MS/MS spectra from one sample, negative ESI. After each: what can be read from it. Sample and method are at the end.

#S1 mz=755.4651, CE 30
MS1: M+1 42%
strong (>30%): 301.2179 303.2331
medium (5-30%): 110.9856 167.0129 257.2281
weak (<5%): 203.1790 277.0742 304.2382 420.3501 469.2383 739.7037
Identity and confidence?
Ion C44H68O8P-, likely [M-H]- of C44H69O8P; structure open. Class: Glycerophospholipids. RT = 395 s.
Peak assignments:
  m/z 110.9856 CH4O4P-
  m/z 257.2281 C19H29-
  m/z 301.2179 C20H29O2-
  m/z 303.2331 C20H31O2-
Possible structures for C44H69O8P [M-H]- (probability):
  CCC=CCC=CCC=CCC=CCC=CCCCC(=O)OC(COC(=O)CCCC=CCC=CCC=CCC=CCCCCC)COP(=O)(O)OC (in silico) (15%)
  something else (85%)

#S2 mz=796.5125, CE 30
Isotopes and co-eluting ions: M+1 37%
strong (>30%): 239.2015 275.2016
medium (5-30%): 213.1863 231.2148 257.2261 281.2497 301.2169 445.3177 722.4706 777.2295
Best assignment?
Ion formula probably C43H75NO10P-. RT = 388 s.
Peak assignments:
  m/z 213.1863 C13H25O2-
  m/z 239.2015 C15H27O2-
  m/z 275.2016 C18H27O2-
  m/z 301.2169 C20H29O2-
  m/z 445.3177 C24H45O7-

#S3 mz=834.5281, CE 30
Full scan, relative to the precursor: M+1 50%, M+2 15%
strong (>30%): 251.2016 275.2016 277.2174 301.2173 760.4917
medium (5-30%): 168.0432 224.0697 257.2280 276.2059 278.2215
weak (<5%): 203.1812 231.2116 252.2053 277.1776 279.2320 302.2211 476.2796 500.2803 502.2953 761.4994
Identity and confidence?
Lipid: PC 36:7 (C44H74NO8P, [M+CH3COO]-). RT = 388 s.
Peak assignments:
  m/z 168.0432 C4H11NO4P-
  m/z 224.0697 C7H15NO5P-
  m/z 231.2116 C17H27-
  m/z 251.2016 C16H27O2-
  m/z 257.2280 C19H29-
  m/z 275.2016 C18H27O2-
  m/z 277.2174 C18H29O2-
  m/z 301.2173 C20H29O2-
  m/z 476.2796 C23H43NO7P-
  m/z 502.2953 C25H45NO7P-
  m/z 760.4917 C43H71NO8P-

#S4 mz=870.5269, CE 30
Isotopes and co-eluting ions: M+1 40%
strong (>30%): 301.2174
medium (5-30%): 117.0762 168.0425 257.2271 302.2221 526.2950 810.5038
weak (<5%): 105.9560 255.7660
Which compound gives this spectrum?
Lipid: PC 20:5_20:5 (C48H76NO8P, [M+HCOO]-). Double-bond positions are not determined. RT = 395 s.
Peak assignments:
  m/z 168.0425 C4H11NO4P-
  m/z 257.2271 C19H29-
  m/z 301.2174 C20H29O2-
  m/z 526.2950 C27H45NO7P-

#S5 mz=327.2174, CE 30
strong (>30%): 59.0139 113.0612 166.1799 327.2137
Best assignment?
Composition C18H31O5-; not identified further. RT = 397 s.
Peak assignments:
  m/z 59.0139 C2H3O2-
  m/z 113.0612 C6H9O2-

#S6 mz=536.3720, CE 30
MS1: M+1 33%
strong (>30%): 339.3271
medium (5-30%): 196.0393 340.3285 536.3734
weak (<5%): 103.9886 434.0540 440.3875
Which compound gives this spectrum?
Fragments are those of a lysophosphatidylethanolamine. Mass fits LPE 22:0, C27H56NO7P, as [M-H]-. Branching and the place of the chain on the backbone are not determined. RT = 390 s.
Peak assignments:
  m/z 339.3271 C22H43O2-
  m/z 536.3734 C27H55NO7P- (precursor)

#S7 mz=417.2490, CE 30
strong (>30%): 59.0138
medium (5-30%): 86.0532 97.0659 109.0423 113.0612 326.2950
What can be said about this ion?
Composition C21H37O8-; not identified further. RT = 392 s.
Peak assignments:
  m/z 59.0138 C2H3O2-
  m/z 97.0659 C6H9O-
  m/z 113.0612 C6H9O2-

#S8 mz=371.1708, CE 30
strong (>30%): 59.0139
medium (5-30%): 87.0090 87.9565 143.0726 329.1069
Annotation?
Composition C18H27O8-; not identified further. RT = 392 s.
Peak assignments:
  m/z 59.0139 C2H3O2-
  m/z 87.0090 C3H3O3-

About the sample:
Sample origin: Caenorhabditis elegans
Acquired on: Thermo Orbitrap ID-X Tribrid
Preparation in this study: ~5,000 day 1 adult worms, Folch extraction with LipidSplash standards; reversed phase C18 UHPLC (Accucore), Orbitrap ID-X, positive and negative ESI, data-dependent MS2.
Medium: NGM plates with OP50, 51 mM NaCl
Time: day 1 adult
Method: negative mode lipidomics, C18
Genotype: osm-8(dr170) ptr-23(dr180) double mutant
Material: whole worms (day 1 adults)
Data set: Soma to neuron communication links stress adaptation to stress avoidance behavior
